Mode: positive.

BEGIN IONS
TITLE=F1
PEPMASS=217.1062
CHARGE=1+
55.0550 8 C4H7+
69.0704 76 C5H9+
83.0496 23 C5H7O+
85.0653 9 C5H9O+
89.0600 17 C4H9O2+
95.0859 9 C7H11+
101.0601 11 C5H9O2+
107.0855 7 C8H11+
111.0441 50 C6H7O2+
111.1170 41 C8H15+
129.0547 5 C6H9O3+ loss of C4H8O2
135.1164 8
153.0906 17 C9H13O2+ loss of CH2O2 + H2O
155.0700 100 C8H11O3+ loss of C2H6O2
173.0804 91 C8H13O4+ loss of C2H4O
187.0756 9
189.0907 5
198.1496 9
199.0767 5
199.0960 4 C10H15O4+ loss of H2O
201.1118 5
217.1056 69 precursor
END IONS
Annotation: Ion formula C10H17O5+; adduct and structure open. Estimated probability 0.93. It comes off at 8.0 min.

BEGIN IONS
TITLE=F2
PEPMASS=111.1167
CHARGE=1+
55.0183 6
55.0548 27 C4H7+ loss of C4H8
67.0548 7 C5H7+ loss of C3H8
69.0340 4
69.0704 100 C5H9+ loss of C3H6
78.0690 3
79.0629 4
82.8811 4
83.0495 18
83.0855 5 C6H11+ loss of C2H4
88.0047 44
89.0021 9
90.0230 4
91.0547 10
93.0702 23
95.0495 6
97.0098 22
98.0076 8
END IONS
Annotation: Ion formula C8H15+; adduct and structure open. Estimated probability 1.00. It comes off at 8.0 min.

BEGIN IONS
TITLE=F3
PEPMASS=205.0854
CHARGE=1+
55.9350 3
57.0704 9 C4H9+
81.0703 3
83.0860 2
87.0443 21 C4H7O2+
96.9614 2
97.1013 6
101.0600 3
107.0857 3
111.0442 6 C6H7O2+ loss of C6H6O
125.0961 9
128.9506 2
145.0647 7 C10H9O+ loss of C2H4O2
145.9294 3
149.0229 100 C8H5O3+ loss of C4H8
150.0267 6
159.1163 2
163.9398 17
171.1012 21
187.0748 3
189.1121 12
205.0853 11 precursor
END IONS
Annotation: Ion formula C12H13O3+; adduct and structure open. Estimated probability 1.00. It comes off at 8.1 min.

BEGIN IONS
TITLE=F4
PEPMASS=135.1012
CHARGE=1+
59.0497 4
73.0653 100 C4H9O+ loss of C2H6O2
74.0685 2
79.0548 1
89.0600 23 C4H9O2+ loss of C2H6O
107.0493 1
107.0860 1
117.0907 2
END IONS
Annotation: Ion formula C6H15O3+; adduct and structure open. Likely class: Organooxygen compounds. Estimated probability 1.00. It comes off at 8.1 min.

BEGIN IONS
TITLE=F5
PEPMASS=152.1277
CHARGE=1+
59.0499 19 C3H7O+ loss of C3H11NO2
73.0654 100 C4H9O+ loss of C2H9NO2
74.0685 3
79.0547 4
81.0703 3
88.0047 2
89.0601 49 C4H9O2+ loss of C2H9NO
90.0634 3
93.0703 6
95.0494 4
107.0858 15
109.0648 4
109.1014 3
111.0443 10
111.0805 3
111.9684 3
117.0910 16 C6H13O2+ loss of H2O + NH3
125.0597 8
125.0959 5
135.0439 3
135.0802 8
135.1014 43 C6H15O3+ loss of NH3
END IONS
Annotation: C6H18NO3+; most likely C6H14O3 as [M+NH4]+. No structure assigned. Likely class: Organooxygen compounds. Estimated probability 0.99. It comes off at 8.1 min.
Ranked candidates for C6H14O3 [M+NH4]+: 2-(2-Ethoxyethoxy)ethanol, CCOCCOCCO: 0.50 | something else: 0.50

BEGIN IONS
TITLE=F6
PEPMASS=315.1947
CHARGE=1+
91.0545 100 C7H7+
92.0579 48
107.0857 26 C8H11+
133.0650 42 C9H9O+
147.0804 26 C10H11O+
149.0235 41 C8H5O3+
150.0269 40
157.1015 43 C12H13+
159.9818 33
195.1167 26 C15H15+
206.9407 54
211.0743 53
211.1461 19
212.2012 34
225.0897 22
237.0905 35
251.1795 36 C19H23+ loss of CH2O2 + H2O
269.1533 31 C18H21O2+ loss of C2H6O
269.1903 57 C19H25O+ loss of CH2O2
279.1371 46
283.0972 42
315.1944 94 precursor
END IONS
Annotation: Ion formula C20H27O3+; adduct and structure open. Estimated probability 0.96. It comes off at 8.1 min.

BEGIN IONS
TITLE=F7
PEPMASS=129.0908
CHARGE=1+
53.0394 4
55.0185 5 C3H3O+ loss of C4H10O
55.0549 83 C4H7+ loss of C3H6O2
57.0706 7 C4H9+ loss of C3H4O2
59.0498 17 C3H7O+ loss of C4H6O
67.0547 4
69.0704 100 C5H9+ loss of C2H4O2
71.0497 73 C4H7O+ loss of C3H6O
73.0653 16 C4H9O+ loss of C3H4O
83.0495 5 C5H7O+ loss of C2H6O
83.0860 95 C6H11+ loss of CH2O2
84.0452 4
87.0044 23
88.0760 30
88.1125 18
89.0600 29
101.0601 6 C5H9O2+ loss of C2H4
111.0806 39 C7H11O+ loss of H2O
111.1173 6
111.9685 5
113.9638 38
129.0913 21 precursor
END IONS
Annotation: C7H13O2+; most likely C7H12O2 as [M+H]+. No structure assigned. Estimated probability 0.98. It comes off at 8.1 min.

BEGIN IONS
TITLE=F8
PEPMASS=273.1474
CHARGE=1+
81.0702 6 C6H9+
93.0701 7 C7H9+
95.0856 7 C7H11+
97.0649 11 C6H9O+
99.0442 7 C5H7O2+
105.0697 7 C8H9+
107.0857 22 C8H11+
109.1010 11 C8H13+
125.0956 7 C8H13O+
135.1165 9 C10H15+
139.0745 7 C8H11O2+
169.0855 6 C9H13O3+
171.0807 10 C12H11O+
183.1166 8 C14H15+ loss of C3H6O3
200.1189 6
211.1121 9 C15H15O+ loss of C2H6O2
227.1423 100 C16H19O+ loss of CH2O2
237.1277 10 C17H17O+ loss of 2 H2O
237.1490 18
255.1374 83 C17H19O2+ loss of H2O
256.1397 7
273.1454 10 precursor
END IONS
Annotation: Ion formula C17H21O3+; adduct and structure open. Estimated probability 1.00. It comes off at 8.1 min.

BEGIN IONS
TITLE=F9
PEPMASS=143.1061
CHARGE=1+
55.0549 60 C4H7+ loss of C4H8O2
59.0497 5 C3H7O+ loss of C5H8O
67.0547 11 C5H7+ loss of C3H8O2
69.0340 11 C4H5O+ loss of C4H10O
69.0452 10
69.0704 28 C5H9+ loss of C3H6O2
71.0496 19 C4H7O+ loss of C4H8O
73.0655 5 C4H9O+ loss of C4H6O
79.0182 20
79.0546 18 C6H7+ loss of C2H8O2
81.0703 16 C6H9+ loss of C2H6O2
83.0495 12 C5H7O+ loss of C3H8O
83.0859 55 C6H11+ loss of C2H4O2
84.9600 5
85.0653 22 C5H9O+ loss of C3H6O
88.0234 4
97.0651 16 C6H9O+ loss of C2H6O
97.1014 100 C7H13+ loss of CH2O2
102.0133 5
107.0855 31 C8H11+ loss of 2 H2O
125.0960 51 C8H13O+ loss of H2O
143.1062 29 precursor
END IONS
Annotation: C8H15O2+; most likely C8H14O2 as [M+H]+. No structure assigned. Estimated probability 0.96. It comes off at 8.1 min.
Ranked candidates for C8H14O2 [M+H]+: CCCC1CCCC(=O)O1: 0.15 | Cyclohexyl acetate, CC(=O)OC1CCCCC1: 0.07 | hex-2-enyl acetate, CCCC=CCOC(C)=O: 0.03 | something else: 0.75

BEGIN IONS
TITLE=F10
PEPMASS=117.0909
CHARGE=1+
59.0498 100 C3H7O+ loss of C3H6O
72.0450 72
73.0653 40 C4H9O+ loss of C2H4O
75.0265 65
89.0601 87 C4H9O2+ loss of C2H4
89.0794 40
93.0370 27
99.0440 10
117.0908 48 precursor
END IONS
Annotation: Ion formula C6H13O2+; adduct and structure open. Possibly formed in the source. Estimated probability 0.96. It comes off at 8.1 min.

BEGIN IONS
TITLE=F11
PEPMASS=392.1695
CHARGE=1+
129.0697 4 C10H9+
131.0489 2 C9H7O+
137.0594 100 C8H9O2+
138.0627 6
149.0230 11
149.0591 4 C9H9O2+
157.0644 8 C11H9O+
163.0751 3 C10H11O2+
167.0701 2
174.0672 4
175.0749 12 C11H11O2+
187.0749 3 C12H11O2+
189.0905 26 C12H13O2+
190.0943 2
215.0698 2
233.0802 18 C13H13O4+
234.0839 2
251.1067 2 C17H15O2+
279.1009 6 C18H15O3+
299.1269 2
311.1264 12 C19H19O4+ loss of CH7NO3
329.1364 4 C19H21O5+ loss of CH5NO2
END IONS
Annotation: Formula C20H22O7, ion [M+NH4]+. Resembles Nortrachelogenin (COc1cc(CC2COC(=O)C2(O)Cc2ccc(O)c(OC)c2)ccc1O) but not peak for peak; possibly an isomer. (Lignans, neolignans and related compounds > Furanoid lignans). It comes off at 8.2 min.

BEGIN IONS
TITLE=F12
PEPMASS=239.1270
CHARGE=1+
59.0498 41 C3H7O+
81.0705 4
83.0494 3
89.0604 3
91.0550 5 C7H7+
95.0857 3
101.0596 3
103.0757 13 C5H11O2+
105.0337 100 C7H5O+
106.0372 4
109.0651 4
119.0855 7 C9H11+
121.1012 3
149.0232 24
163.0748 84 C10H11O2+ loss of C3H8O2
163.1114 4 C11H15O+ loss of C2H4O3
175.1112 5 C12H15O+ loss of CH2O2 + H2O
177.0545 7 C10H9O3+ loss of C3H10O
202.1247 3
217.0929 4
221.1171 3
221.1536 5
END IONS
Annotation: C13H19O4+; most likely C13H18O4 as [M+H]+. No structure assigned. Estimated probability 0.97. It comes off at 8.2 min.
Ranked candidates for C13H18O4 [M+H]+: 2-[2-(2-methoxyethoxy)ethoxy]-1-phenylethanone, COCCOCCOCC(=O)c1ccccc1: 0.14 | 1-(2-hydroxypropoxy)propan-2-yl benzoate, CC(O)COCC(C)OC(=O)c1ccccc1: 0.09 | something else: 0.77

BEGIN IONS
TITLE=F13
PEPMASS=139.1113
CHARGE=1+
55.0184 5 C3H3O+ loss of C6H12
56.9653 7
67.0546 7 C5H7+ loss of C4H8O
69.0339 8 C4H5O+ loss of C5H10
69.0704 39 C5H9+ loss of C4H6O
72.9203 4
79.0547 24 C6H7+ loss of C3H8O
81.0702 39 C6H9+ loss of C3H6O
83.0495 90 C5H7O+ loss of C4H8
93.0700 69 C7H9+ loss of C2H6O
95.0494 17 C6H7O+ loss of C3H8
95.0858 29 C7H11+ loss of C2H4O
97.0651 27 C6H9O+ loss of C3H6
98.9614 32
98.9842 6
111.0203 4
111.0807 6 C7H11O+ loss of C2H4
116.9718 37
121.0282 8
121.0650 4
121.1010 69 C9H13+ loss of H2O
139.1112 100 precursor
END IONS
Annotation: Ion formula C9H15O+; adduct and structure open. Estimated probability 1.00. It comes off at 8.2 min.

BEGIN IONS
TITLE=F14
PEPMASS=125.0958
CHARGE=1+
55.0548 28 C4H7+ loss of C4H6O
67.0547 5 C5H7+ loss of C3H6O
69.0340 8 C4H5O+ loss of C4H8
69.0705 6 C5H9+ loss of C3H4O
79.0547 29 C6H7+ loss of C2H6O
81.0701 29 C6H9+ loss of C2H4O
83.0496 10 C5H7O+ loss of C3H6
91.0545 5 C7H7+ loss of CH6O
97.0648 5 C6H9O+ loss of C2H4
97.1013 7 C7H13+ loss of CO
107.0857 35 C8H11+ loss of H2O
111.0207 7
113.9364 4
125.0959 100 precursor
END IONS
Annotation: Ion formula C8H13O+; adduct and structure open. Estimated probability 1.00. It comes off at 8.2 min.

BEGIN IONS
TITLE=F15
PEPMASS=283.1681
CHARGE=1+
81.0705 8 C6H9+
85.0652 69 C5H9O+
105.0700 7 C8H9+
107.0496 9 C7H7O+
107.0857 11 C8H11+
109.1014 8 C8H13+
111.0805 9 C7H11O+
113.0602 8 C6H9O2+
114.0913 10
145.1011 9 C11H13+
161.0611 7
161.0942 10
173.0949 7 C12H13O+
183.1165 8 C14H15+
201.1269 8 C14H17O+ loss of C5H6O
219.1380 44 C14H19O2+ loss of C5H4
220.1416 10
220.8286 8
225.1279 46 C16H17O+ loss of C3H6O
247.1304 10
265.1587 25 C19H21O+ loss of H2O
283.1685 100 precursor
END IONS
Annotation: Best ion formula, uncertain: C19H23O2+. Estimated probability 0.80. It comes off at 8.2 min.

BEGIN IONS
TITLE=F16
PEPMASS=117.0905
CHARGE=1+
57.9733 5
59.0498 100 C3H7O+ loss of C3H6O
71.0691 7
72.0448 65
72.0813 7
73.0652 28 C4H9O+ loss of C2H4O
75.0264 54
89.0599 84 C4H9O2+ loss of C2H4
89.0792 45
90.0252 6
93.0370 26
99.0447 6
100.1123 13
108.8902 5
115.0543 10
117.0911 40 precursor
END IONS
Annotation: Ion formula C6H13O2+; adduct and structure open. Estimated probability 0.96. It comes off at 8.3 min.

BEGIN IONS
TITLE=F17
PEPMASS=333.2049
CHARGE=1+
95.0858 7 C7H11+
107.0492 100 C7H7O+
108.0526 10
119.0854 10 C9H11+
133.0645 70 C9H9O+
134.0677 9
147.0801 9 C10H11O+
159.1166 5 C12H15+
177.0908 5 C11H13O2+
191.1060 6 C12H15O2+
227.1426 6 C16H19O+
229.1577 4 C16H21O+
241.1945 5 C18H25+ loss of C2H4O4
247.1687 16 C16H23O2+ loss of C4H6O2
251.1789 8 C19H23+ loss of CH6O4
269.1893 24 C19H25O+ loss of CH2O2 + H2O
287.1639 5 C18H23O3+ loss of C2H6O
287.2006 16 C19H27O2+ loss of CH2O2
297.1838 16 C20H25O2+ loss of 2 H2O
298.1862 6
315.1937 16 C20H27O3+ loss of H2O
333.2030 11 precursor
END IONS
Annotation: Ion formula C20H29O4+; adduct and structure open. Estimated probability 0.99. It comes off at 8.3 min.

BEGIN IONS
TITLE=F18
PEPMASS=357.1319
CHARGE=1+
107.0857 14 C8H11+
135.0804 7 C9H11O+
137.0594 100 C8H9O2+
149.0599 13 C9H9O2+
153.0905 57 C9H13O2+
157.0643 13 C11H9O+
161.0958 21 C11H13O+
165.0549 14 C9H9O3+
175.0745 23 C11H11O2+
177.0909 8 C11H13O2+
187.0748 12 C12H11O2+
189.0899 29 C12H13O2+
249.1848 21
275.1637 13
277.0858 12 C18H13O3+ loss of C2H8O3
279.1012 20 C18H15O3+ loss of C2H6O3
289.0852 16 C19H13O3+ loss of CH8O3
293.1376 27
296.2934 51
297.1814 11
307.0946 31 C19H15O4+ loss of CH6O2
323.1839 15
END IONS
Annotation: C20H21O6+; most likely C20H20O6 as [M+H]+. No structure assigned. Estimated probability 1.00. It comes off at 8.4 min.
Ranked candidates: Conidendrin, COc1cc(C2c3cc(O)c(OC)cc3CC3C(=O)OCC32)ccc1O as [M+H]+: 0.40 | Acutissimalignan b, COc1cc(C=C2C(=O)OCC2Cc2ccc(O)c(OC)c2)ccc1O as [M+H]+: 0.19 | Pluviatilol, COc1cc(C2OCC3C(c4ccc5c(c4)OCO5)OCC23)ccc1O as [M+H]+: 0.12 | Hydroxymatairesinol, COc1cc(CC2C(=O)OCC2C(O)c2ccc(O)c(OC)c2)ccc1O as [M+H-H2O]+: 0.05 | Pluviatolide, COc1cc(CC2C(=O)OCC2Cc2ccc3c(c2)OCO3)ccc1O as [M+H]+: 0.04 | something else: 0.20

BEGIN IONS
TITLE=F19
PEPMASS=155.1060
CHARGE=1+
55.0550 7 C4H7+
67.0547 39 C5H7+ loss of C4H8O2
69.0340 7 C4H5O+ loss of C5H10O
71.0497 16 C4H7O+ loss of C5H8O
71.0860 18 C5H11+ loss of C4H4O2
72.9376 22
81.0703 12 C6H9+ loss of C3H6O2
85.0287 21 C4H5O2+ loss of C5H10
90.9480 6
91.0545 9 C7H7+ loss of C2H8O2
93.0701 22 C7H9+ loss of C2H6O2
95.0493 6 C6H7O+ loss of C3H8O
95.0857 100 C7H11+ loss of C2H4O2
99.0808 6 C6H11O+ loss of C3H4O
109.1012 62 C8H13+ loss of CH2O2
113.9636 61
114.0914 20
119.0855 16 C9H11+ loss of 2 H2O
127.1115 12 C8H15O+ loss of CO
131.9740 7
137.0957 14 C9H13O+ loss of H2O
155.1058 13 precursor
END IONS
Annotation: Ion formula C9H15O2+; adduct and structure open. Estimated probability 1.00. It comes off at 8.4 min.
Ranked candidates: 5-pentyl-3H-furan-2-one, CCCCCC1=CCC(=O)O1 as [M+H]+: 0.10 | 4-oxononanoic acid, CCCCCC(=O)CCC(=O)O as [M+H-H2O]+: 0.06 | something else: 0.84

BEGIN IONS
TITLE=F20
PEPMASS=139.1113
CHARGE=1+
56.9656 4
57.9354 8
67.0548 5 C5H7+ loss of C4H8O
69.0340 7 C4H5O+ loss of C5H10
69.0704 47 C5H9+ loss of C4H6O
79.0547 25 C6H7+ loss of C3H8O
81.0703 31 C6H9+ loss of C3H6O
83.0496 93 C5H7O+ loss of C4H8
91.0545 5 C7H7+ loss of C2H8O
93.0702 72 C7H9+ loss of C2H6O
95.0495 8 C6H7O+ loss of C3H8
95.0857 32 C7H11+ loss of C2H4O
97.0650 38 C6H9O+ loss of C3H6
98.9617 28
98.9845 8
111.0806 9 C7H11O+ loss of C2H4
116.9719 35
121.0279 5
121.1013 46 C9H13+ loss of H2O
139.1114 100 precursor
END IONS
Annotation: Ion formula C9H15O+; adduct and structure open. Estimated probability 1.00. It comes off at 8.4 min.

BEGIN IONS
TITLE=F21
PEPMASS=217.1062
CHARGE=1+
55.0549 11 C4H7+
57.0705 5 C4H9+
69.0704 88 C5H9+
73.0653 6 C4H9O+
81.0703 5 C6H9+
83.0496 21 C5H7O+
83.0860 5 C6H11+
85.0652 4 C5H9O+
89.0600 19 C4H9O2+
95.0860 12 C7H11+
101.0601 15 C5H9O2+
107.0859 6 C8H11+
109.1017 5 C8H13+
111.0441 55 C6H7O2+
111.1169 62 C8H15+
129.0544 10 C6H9O3+ loss of C4H8O2
135.1171 17
153.1278 12
155.0698 100 C8H11O3+ loss of C2H6O2
173.0804 89 C8H13O4+ loss of C2H4O
174.0851 4
217.1054 62 precursor
END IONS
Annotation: Ion formula C10H17O5+; adduct and structure open. Estimated probability 0.93. It comes off at 8.4 min.

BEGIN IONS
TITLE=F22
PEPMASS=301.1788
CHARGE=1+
59.0497 8 C3H7O+
85.0651 69 C5H9O+
95.0857 4
107.0858 3
109.1009 8 C8H13+
124.0519 4
177.0544 4
195.1175 4
197.1324 3
199.1115 8 C14H15O+
223.1473 4 C17H19+ loss of C2H6O3
225.1266 25 C16H17O+ loss of C3H8O2
247.1479 3
255.1006 13
255.1737 11 C18H23O+ loss of CH2O2
265.1577 24 C19H21O+ loss of 2 H2O
269.0801 20
273.1107 11
283.1683 100 C19H23O2+ loss of H2O
284.1726 14
284.2012 4
301.1784 11 precursor
END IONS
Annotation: Ion formula C19H25O3+; adduct and structure open. Estimated probability 1.00. It comes off at 8.4 min.

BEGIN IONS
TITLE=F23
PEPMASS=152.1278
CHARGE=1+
59.0498 18 C3H7O+ loss of C3H11NO2
73.0653 100 C4H9O+ loss of C2H9NO2
74.0686 2
79.0546 3
88.0044 3
89.0022 1
89.0600 49 C4H9O2+ loss of C2H9NO
90.0636 2
93.0703 5
95.0495 6
97.0099 3
107.0854 6
109.1011 3
111.0443 5
111.0806 3
115.9640 4
117.0909 14 C6H13O2+ loss of H2O + NH3
125.0596 3
133.9745 1
135.0802 6
135.1011 34 C6H15O3+ loss of NH3
136.1046 2
END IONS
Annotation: C6H18NO3+; most likely C6H14O3 as [M+NH4]+. No structure assigned. Likely class: Organooxygen compounds. Estimated probability 0.99. It comes off at 8.4 min.
Ranked candidates for C6H14O3 [M+NH4]+: 2-(2-Ethoxyethoxy)ethanol, CCOCCOCCO: 0.50 | something else: 0.50

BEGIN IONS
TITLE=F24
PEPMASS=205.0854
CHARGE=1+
57.0705 12 C4H9+
81.0704 2
87.0445 20 C4H7O2+
95.0862 2
101.0604 2
105.0700 3
114.9713 2
117.0703 2
121.0283 2
123.1169 2
128.9505 2
131.0852 2
135.9452 3
145.1008 3
149.0230 100 C8H5O3+ loss of C4H8
150.0269 2
159.1164 2
163.9397 11
187.0750 2
187.1127 2
197.1780 1
205.0862 7 precursor
END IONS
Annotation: Ion formula C12H13O3+; adduct and structure open. Estimated probability 1.00. It comes off at 8.4 min.

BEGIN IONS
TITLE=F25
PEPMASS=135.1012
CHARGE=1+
59.0498 4 C3H7O+ loss of C3H8O2
73.0653 100 C4H9O+ loss of C2H6O2
74.0686 3
89.0601 20 C4H9O2+ loss of C2H6O
117.0915 1
END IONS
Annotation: Ion formula C6H15O3+; adduct and structure open. Likely class: Organooxygen compounds. Estimated probability 1.00. It comes off at 8.4 min.

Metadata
Listed for the study as a whole: Bacteria, Fungi
Acquired on: Q Exactive Plus
Study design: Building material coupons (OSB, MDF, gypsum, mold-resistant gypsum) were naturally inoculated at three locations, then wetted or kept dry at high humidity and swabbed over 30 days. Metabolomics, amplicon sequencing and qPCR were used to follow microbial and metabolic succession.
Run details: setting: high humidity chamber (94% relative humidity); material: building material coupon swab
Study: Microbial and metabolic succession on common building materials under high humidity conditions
Tags: metabolomics, built environment
